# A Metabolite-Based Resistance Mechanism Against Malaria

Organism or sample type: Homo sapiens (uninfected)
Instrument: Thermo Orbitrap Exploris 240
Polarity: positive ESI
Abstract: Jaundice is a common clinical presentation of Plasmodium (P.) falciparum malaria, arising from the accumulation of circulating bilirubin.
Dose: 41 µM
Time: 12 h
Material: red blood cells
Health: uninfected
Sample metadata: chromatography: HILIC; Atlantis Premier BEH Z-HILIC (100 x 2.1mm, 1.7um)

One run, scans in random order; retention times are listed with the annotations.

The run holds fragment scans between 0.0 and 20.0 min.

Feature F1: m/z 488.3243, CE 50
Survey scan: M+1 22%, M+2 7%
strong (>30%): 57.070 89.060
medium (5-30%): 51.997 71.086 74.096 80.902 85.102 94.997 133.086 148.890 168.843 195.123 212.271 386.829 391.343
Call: Ion formula C22H50NO8S+; adduct and structure open. Likely class: Organic sulfuric acids and derivatives. It comes off at 0.9 min.
Assigned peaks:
- 57.070 = C4H9+
- 71.086 = C5H11+
- 85.102 = C6H13+
- 89.060 = C4H9O2+
- 94.997 = CH3O5+
- 133.086 = C6H13O3+
- 195.123 = C8H19O5+

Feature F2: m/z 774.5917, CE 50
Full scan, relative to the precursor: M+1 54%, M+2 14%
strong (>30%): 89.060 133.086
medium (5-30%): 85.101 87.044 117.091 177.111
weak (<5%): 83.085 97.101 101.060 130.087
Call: C39H84NO13+; most likely C39H80O13 as [M+NH4]+. No structure assigned. Likely class: Organooxygen compounds. It comes off at 0.8 min.
Assigned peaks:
- 83.085 = C6H11+
- 85.101 = C6H13+
- 87.044 = C4H7O2+
- 89.060 = C4H9O2+
- 117.091 = C6H13O2+
- 133.086 = C6H13O3+
- 177.111 = C8H17O4+
Structure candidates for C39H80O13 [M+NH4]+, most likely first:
- CCCCCCCCCCCCCCCOCCOCCOCCOCCOCCOCCOCCOCCOCCOCCOCCOCCO: 0.49
- not listed: 0.51

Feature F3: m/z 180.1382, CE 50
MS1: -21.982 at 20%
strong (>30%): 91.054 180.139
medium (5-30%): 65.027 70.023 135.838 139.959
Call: Ion formula C11H18NO+; adduct and structure open. Likely class: Benzene and substituted derivatives. It comes off at 1.6 min.
Assigned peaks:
- 91.054 = C7H7+ loss of C4H11NO
- 180.139 = C11H18NO+ precursor

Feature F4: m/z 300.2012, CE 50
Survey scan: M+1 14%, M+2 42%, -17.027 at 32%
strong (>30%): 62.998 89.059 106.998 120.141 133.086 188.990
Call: Ion formula C12H30NO7+; adduct and structure open. Another ion of the same compound would help confirm this. It comes off at 2.7 min.
Assigned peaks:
- 89.059 = C4H9O2+
- 106.998 = C2H3O5+ loss of C10H27NO2
- 133.086 = C6H13O3+ loss of C6H17NO4

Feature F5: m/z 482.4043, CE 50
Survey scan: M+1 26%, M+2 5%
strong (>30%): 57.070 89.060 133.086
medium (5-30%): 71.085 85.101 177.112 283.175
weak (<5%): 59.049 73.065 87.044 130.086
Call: C25H56NO7+; most likely C25H52O7 as [M+NH4]+. No structure assigned. Likely class: Organooxygen compounds. It comes off at 0.8 min.
Assigned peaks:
- 57.070 = C4H9+
- 59.049 = C3H7O+
- 71.085 = C5H11+
- 73.065 = C4H9O+
- 85.101 = C6H13+
- 87.044 = C4H7O2+
- 283.175 = C12H27O7+ loss of C13H29N
Structure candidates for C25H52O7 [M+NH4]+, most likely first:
- CCCCCCCCCCCCCOCCOCCOCCOCCOCCOCCO: 0.30
- CC(C)CCCCCCCCCCOCCOCCOCCOCCOCCOCCO: 0.11
- not listed: 0.59

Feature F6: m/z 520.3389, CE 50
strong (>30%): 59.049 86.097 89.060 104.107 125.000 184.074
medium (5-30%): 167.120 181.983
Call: Ion formula C26H51NO7P+; adduct and structure open. Likely class: Glycerophospholipids. It comes off at 1.0 min.
Assigned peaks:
- 59.049 = C3H7O+
- 86.097 = C5H12N+
- 104.107 = C5H14NO+
- 125.000 = C2H6O4P+
- 184.074 = C5H15NO4P+

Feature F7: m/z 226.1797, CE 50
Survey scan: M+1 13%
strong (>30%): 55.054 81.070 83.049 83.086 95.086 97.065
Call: Ion formula C13H24NO2+; adduct and structure open. It comes off at 0.9 min.
Assigned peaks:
- 55.054 = C4H7+ loss of C9H17NO2
- 81.070 = C6H9+ loss of C7H15NO2
- 83.049 = C5H7O+ loss of C8H17NO
- 83.086 = C6H11+ loss of C7H13NO2
- 95.086 = C7H11+ loss of C6H13NO2
- 97.065 = C6H9O+ loss of C7H15NO

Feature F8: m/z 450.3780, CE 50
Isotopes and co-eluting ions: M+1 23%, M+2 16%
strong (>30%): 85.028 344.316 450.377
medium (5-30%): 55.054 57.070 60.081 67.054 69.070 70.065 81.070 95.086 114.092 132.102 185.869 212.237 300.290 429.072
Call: Best ion formula, uncertain: C24H52NO6+. It comes off at 0.9 min.
Assigned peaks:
- 55.054 = C4H7+
- 57.070 = C4H9+
- 60.081 = C3H10N+
- 67.054 = C5H7+
- 69.070 = C5H9+
- 70.065 = C4H8N+
- 81.070 = C6H9+
- 85.028 = C4H5O2+
- 95.086 = C7H11+
- 114.092 = C6H12NO+
- 132.102 = C6H14NO2+
- 212.237 = C14H30N+
- 300.290 = C18H38NO2+ loss of C6H14O4
- 344.316 = C20H42NO3+ loss of C4H10O3
- 450.377 = C24H52NO6+ precursor

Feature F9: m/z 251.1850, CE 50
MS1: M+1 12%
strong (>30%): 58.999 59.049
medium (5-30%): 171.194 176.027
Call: Ion formula C12H27O5+; adduct and structure open. It comes off at 1.3 min.
Assigned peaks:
- 59.049 = C3H7O+ loss of C9H20O4
Structure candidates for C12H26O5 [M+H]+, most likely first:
- Tetrapropylene glycol, CC(O)COC(C)COC(C)COC(C)CO: 0.37
- not listed: 0.63

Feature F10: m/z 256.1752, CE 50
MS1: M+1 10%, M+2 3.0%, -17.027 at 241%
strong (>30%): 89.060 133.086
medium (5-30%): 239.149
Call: Best structure, with high confidence: pentaethylene glycol, OCCOCCOCCOCCOCCO (C10H22O6, [M+NH4]+). Likely class: Organooxygen compounds. It comes off at 1.0 min.
Assigned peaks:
- 89.060 = C4H9O2+ (*CCOCCO)
- 133.086 = C6H13O3+ (*CCOCCOCCO)
- 239.149 = C10H23O6+ loss of NH3
Structure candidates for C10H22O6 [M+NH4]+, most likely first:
- pentaethylene glycol, OCCOCCOCCOCCOCCO: 0.90
- not listed: 0.10

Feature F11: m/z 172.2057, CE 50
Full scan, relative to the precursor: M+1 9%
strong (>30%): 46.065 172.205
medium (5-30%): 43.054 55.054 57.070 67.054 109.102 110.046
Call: C11H26N+; most likely C11H25N as [M+H]+. No structure assigned. Likely class: Organonitrogen compounds. It comes off at 1.0 min.
Assigned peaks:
- 43.054 = C3H7+ loss of C8H19N
- 46.065 = C2H8N+ loss of C9H18
- 55.054 = C4H7+ loss of C7H19N
- 57.070 = C4H9+ loss of C7H17N
- 172.205 = C11H26N+ precursor
Structure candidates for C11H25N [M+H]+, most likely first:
- N,N-dimethylnonan-1-amine, CCCCCCCCCN(C)C: 0.10
- not listed: 0.90

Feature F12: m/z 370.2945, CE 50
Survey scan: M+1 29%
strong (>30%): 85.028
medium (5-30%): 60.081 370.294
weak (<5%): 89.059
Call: [M+H]+ of CAR 14:1, C21H39NO4 (rule-based lipid annotation). It comes off at 0.9 min.
Assigned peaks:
- 60.081 = C3H10N+
- 85.028 = C4H5O2+
- 370.294 = C21H40NO4+ precursor

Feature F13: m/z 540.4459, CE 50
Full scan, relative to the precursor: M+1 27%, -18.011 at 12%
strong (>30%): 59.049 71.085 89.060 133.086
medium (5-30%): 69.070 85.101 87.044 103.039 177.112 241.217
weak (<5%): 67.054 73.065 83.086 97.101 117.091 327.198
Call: C28H62NO8+; most likely C28H58O8 as [M+NH4]+. No structure assigned. Likely class: Organooxygen compounds. It comes off at 0.8 min.
Assigned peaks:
- 59.049 = C3H7O+
- 69.070 = C5H9+
- 71.085 = C5H11+
- 85.101 = C6H13+
- 87.044 = C4H7O2+
- 97.101 = C7H13+
- 103.039 = C4H7O3+
- 117.091 = C6H13O2+
Structure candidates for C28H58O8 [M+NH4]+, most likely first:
- CCCCCCCCCCCCCCOCCOCCOCCOCCOCCOCCOCCO: 0.48
- not listed: 0.52

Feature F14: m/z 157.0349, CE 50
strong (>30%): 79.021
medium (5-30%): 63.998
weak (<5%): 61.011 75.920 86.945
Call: Ion formula C4H13O2S2+; adduct and structure open. It comes off at 1.6 min.
Assigned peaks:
- 61.011 = C2H5S+ loss of C2H8O2S
- 79.021 = C2H7OS+ loss of C2H6OS

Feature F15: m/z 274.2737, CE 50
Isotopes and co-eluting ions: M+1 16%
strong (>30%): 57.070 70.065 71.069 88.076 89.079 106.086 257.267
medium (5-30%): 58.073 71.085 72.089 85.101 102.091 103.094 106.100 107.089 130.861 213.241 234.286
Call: Ion formula C16H36NO2+; adduct and structure open. It comes off at 1.0 min.
Assigned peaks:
- 57.070 = C4H9+
- 71.085 = C5H11+
- 85.101 = C6H13+ loss of C10H23NO2

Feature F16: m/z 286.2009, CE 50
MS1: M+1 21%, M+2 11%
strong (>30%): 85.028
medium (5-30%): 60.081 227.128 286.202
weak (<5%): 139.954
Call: Ion formula C15H28NO4+; adduct and structure open. Likely class: Fatty Acyls. It comes off at 1.5 min.
Assigned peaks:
- 60.081 = C3H10N+
- 85.028 = C4H5O2+
- 227.128 = C12H19O4+ loss of C3H9N
- 286.202 = C15H28NO4+ precursor

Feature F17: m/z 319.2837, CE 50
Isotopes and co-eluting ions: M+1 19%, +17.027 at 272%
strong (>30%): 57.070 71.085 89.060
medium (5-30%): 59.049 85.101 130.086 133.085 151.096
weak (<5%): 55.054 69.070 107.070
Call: Level 2: Triethylene Glycol Monododecyl Ether | C18H38O4 | [M+H]+ | CCCCCCCCCCCCOCCOCCOCCO Branching and double-bond position are not determined by this spectrum. It comes off at 0.8 min.
Assigned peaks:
- 57.070 = C4H9+
- 59.049 = C3H7O+
- 69.070 = C5H9+
- 71.085 = C5H11+
- 85.101 = C6H13+
- 151.096 = C6H15O4+ loss of C12H24

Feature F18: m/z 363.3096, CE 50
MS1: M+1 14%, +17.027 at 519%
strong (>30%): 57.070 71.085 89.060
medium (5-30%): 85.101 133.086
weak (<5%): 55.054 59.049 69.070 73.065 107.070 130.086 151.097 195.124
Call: C20H42O5, [M+H]+: 3,6,9,12-Tetraoxatetracosan-1-ol or an isomer (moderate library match). CCCCCCCCCCCCOCCOCCOCCOCCO Chain isomers are possible. It comes off at 0.8 min.
Assigned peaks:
- 55.054 = C4H7+
- 57.070 = C4H9+
- 69.070 = C5H9+
- 71.085 = C5H11+
- 73.065 = C4H9O+
- 85.101 = C6H13+
- 107.070 = C4H11O3+
- 151.097 = C6H15O4+

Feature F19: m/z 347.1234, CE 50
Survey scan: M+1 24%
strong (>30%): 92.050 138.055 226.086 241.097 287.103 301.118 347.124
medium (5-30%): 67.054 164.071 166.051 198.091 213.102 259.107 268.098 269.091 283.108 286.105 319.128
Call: C17H19N2O6+; most likely C17H18N2O6 as [M+H]+. No structure assigned. It comes off at 1.5 min.
Assigned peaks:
- 67.054 = C5H7+
- 92.050 = C6H6N+
- 138.055 = C7H8NO2+
- 164.071 = C9H10NO2+ loss of C8H9NO4
- 166.051 = C8H8NO3+ loss of C9H11NO3
- 198.091 = C13H12NO+ loss of C4H7NO5
- 213.102 = C13H13N2O+ loss of C4H6O5
- 226.086 = C14H12NO2+ loss of C3H7NO4
- 241.097 = C14H13N2O2+ loss of C3H6O4
- 259.107 = C14H15N2O3+ loss of C3H4O3
- 269.091 = C15H13N2O3+ loss of C2H6O3
- 283.108 = C16H15N2O3+ loss of CH2O2 + H2O
- 287.103 = C15H15N2O4+ loss of C2H4O2
- 301.118 = C16H17N2O4+ loss of CH2O2
- 319.128 = C16H19N2O5+ loss of CO
- 347.124 = C17H19N2O6+ precursor

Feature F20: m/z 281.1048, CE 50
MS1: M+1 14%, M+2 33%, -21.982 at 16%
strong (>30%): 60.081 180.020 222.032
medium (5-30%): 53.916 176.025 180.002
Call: Ion formula C14H18ClN2O2+; adduct and structure open. It comes off at 2.3 min.
Assigned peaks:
- 60.081 = C3H10N+
- 180.020 = C9H7ClNO+ loss of C5H11NO
- 222.032 = C11H9ClNO2+ loss of C3H9N
